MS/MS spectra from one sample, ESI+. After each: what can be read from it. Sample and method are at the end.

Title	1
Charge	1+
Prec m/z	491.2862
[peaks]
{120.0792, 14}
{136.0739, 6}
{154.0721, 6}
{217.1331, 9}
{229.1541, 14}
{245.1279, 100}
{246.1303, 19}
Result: Composition C25H39N4O6+; not identified further. (p = 0.98). Retention 217 s.
Peak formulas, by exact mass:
- 245.1279 C14H17N2O2+
- 229.1541 C11H21N2O3+
- 217.1331 C13H17N2O+
- 120.0792 C8H10N+

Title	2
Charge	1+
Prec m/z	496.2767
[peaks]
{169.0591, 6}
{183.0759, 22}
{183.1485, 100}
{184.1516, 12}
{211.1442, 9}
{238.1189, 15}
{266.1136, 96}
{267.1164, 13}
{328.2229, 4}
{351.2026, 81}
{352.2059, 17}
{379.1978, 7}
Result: Likely formula C23H37N5O7 ([M+H]+, ion C23H38N5O7+). Class: Polypeptides. (p = 0.99). Retention 223 s.
Chance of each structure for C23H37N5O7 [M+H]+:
- CCC(C)C(NC(=O)C1CCCN1C(=O)CNC(=O)C1CCC(=O)N1)C(=O)NC(C(=O)O)C(C)C (in silico) 0.15
- CC(C)CC(NC(=O)C1CCCN1C(=O)CNC(=O)C1CCC(=O)N1)C(=O)NC(C(=O)O)C(C)C (in silico) 0.04
- something else 0.81
Peak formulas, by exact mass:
- 379.1978 C18H27N4O5+
- 211.1442 C11H19N2O2+
- 183.1485 C10H19N2O+
- 183.0759 C8H11N2O3+
- 169.0591 C7H9N2O3+

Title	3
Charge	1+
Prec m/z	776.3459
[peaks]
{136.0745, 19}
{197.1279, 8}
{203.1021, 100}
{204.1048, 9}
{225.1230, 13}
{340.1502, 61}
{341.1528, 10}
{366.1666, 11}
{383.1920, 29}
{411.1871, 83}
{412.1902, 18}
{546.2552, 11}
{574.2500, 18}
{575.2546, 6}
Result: Likely formula C35H49N7O13 ([M+H]+, ion C35H50N7O13+). Class: Polypeptides. (p = 0.96). Retention 225 s.
Chance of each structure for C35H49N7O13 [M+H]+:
- CC(C)CC(NC(=O)C1CCC(=O)N1)C(=O)NC(CC(=O)O)C(=O)NC(C)C(=O)NC(Cc1ccc(O)cc1)C(=O)N1CCCC1C(=O)NC(CO)C(=O)O (in silico) 0.10
- something else 0.90
Peak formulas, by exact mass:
- 225.1230 C11H17N2O3+
- 197.1279 C10H17N2O2+
- 136.0745 C8H10NO+

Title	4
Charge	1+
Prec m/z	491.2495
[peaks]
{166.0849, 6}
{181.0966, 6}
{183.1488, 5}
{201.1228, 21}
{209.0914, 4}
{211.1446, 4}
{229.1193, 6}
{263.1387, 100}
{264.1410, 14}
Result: Composition C24H35N4O7+; not identified further. Class: Carboxylic acids and derivatives. (p = 1.00). Retention 207 s.
Peak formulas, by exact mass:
- 263.1387 C14H19N2O3+
- 211.1446 C11H19N2O2+
- 209.0914 C10H13N2O3+
- 201.1228 C9H17N2O3+
- 183.1488 C10H19N2O+
- 181.0966 C9H13N2O2+
- 166.0849 C9H12NO2+

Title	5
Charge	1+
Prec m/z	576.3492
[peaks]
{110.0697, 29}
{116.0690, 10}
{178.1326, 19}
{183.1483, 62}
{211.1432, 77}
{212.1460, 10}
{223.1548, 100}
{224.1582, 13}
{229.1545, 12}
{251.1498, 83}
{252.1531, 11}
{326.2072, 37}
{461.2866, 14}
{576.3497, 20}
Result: Likely formula C28H45N7O6 ([M+H]+, ion C28H46N7O6+). (p = 1.00). Retention 211 s.
Chance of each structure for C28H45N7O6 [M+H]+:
- CC(C)CC(NC(=O)C1CCCN1C(=O)C(CC(C)C)NC(=O)C(N)Cc1cnc[nH]1)C(=O)N1CCCC1C(=O)O 0.13
- CCC(C)C(NC(=O)C1CCCN1C(=O)C(NC(=O)C(N)Cc1cnc[nH]1)C(C)CC)C(=O)N1CCCC1C(=O)O (in silico) 0.04
- CCC(C)C(NC(=O)C(N)Cc1cnc[nH]1)C(=O)N1CCCC1C(=O)NC(CC(C)C)C(=O)N1CCCC1C(=O)O (in silico) 0.03
- something else 0.80
Peak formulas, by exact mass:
- 576.3497 C28H46N7O6+ (precursor)
- 229.1545 C11H21N2O3+
- 211.1432 C11H19N2O2+
- 183.1483 C10H19N2O+
- 178.1326 C10H16N3+
- 110.0697 C5H8N3+

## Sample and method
Source: Staphylococcus aureus
Instrument: impact
Sample: time: 2.25 h; medium: CA-MHB; method: positive polarity, MS2; strain: D592
Study: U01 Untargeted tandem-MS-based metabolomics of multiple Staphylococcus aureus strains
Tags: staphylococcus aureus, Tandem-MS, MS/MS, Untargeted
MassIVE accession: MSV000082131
